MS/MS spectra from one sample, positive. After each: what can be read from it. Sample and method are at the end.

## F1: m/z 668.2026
164.0339 (100, C8H6NO3+), 85.0282 (27, C4H5O2+), 80.0493 (17, C5H6N+), 136.0388 (15, C7H6NO2+), 182.0447 (12, C8H8NO4+), 97.0283 (12, C5H5O2+), 145.0495 (8, C6H9O4+), 127.0384 (7, C6H7O3+), 108.0440 (6, C6H6NO+), 69.0334 (5, C4H5O+), 177.0544 (5, C10H9O3+), 124.0386 (3)
-> Precursor ion composition C26H38NO19+; no structure assigned. Collision energy 27.5.

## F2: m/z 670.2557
207.0651 (100, C11H11O4+), 175.0388 (67, C10H7O3+), 119.0490 (38, C8H7O+), 147.0440 (34, C9H7O2+), 91.0541 (20, C7H7+), 177.0543 (12, C10H9O3+), 369.1173 (8, C17H21O9+), 70.0651 (7), 145.0283 (6, C9H5O2+), 81.0333 (4), 179.0699 (3), 85.0282 (3)
-> C27H44NO18+; most likely C27H40O18 as [M+NH4]+. No structure assigned. Collision energy 27.5.

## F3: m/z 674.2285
124.0391 (100, C6H6NO2+), 106.0286 (35, C6H4NO+), 268.0810 (35, C12H14NO6+), 81.0334 (11, C5H5O+), 167.0698 (10, C9H11O3+), 85.0283 (9, C4H5O2+), 494.1648 (8, C23H28NO11+ loss of C6H12O6), 136.0616 (8), 250.0710 (8, C12H12NO5+), 69.0334 (7, C4H5O+), 78.0337 (7, C5H4N+), 109.0282 (6, C6H5O2+), 96.0442 (5, C5H6NO+), 97.0283 (4), 177.0544 (4), 70.0651 (4), 53.0389 (3), 127.0387 (3)
-> Composition C29H40NO17+; not identified further. Collision energy 27.5.

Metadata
Source given for the study: Triticum aestivum
Acquired on: Q Exactive
Title: Reference metabolome of Triticum aestivum, several tissues, redundant spectra removed
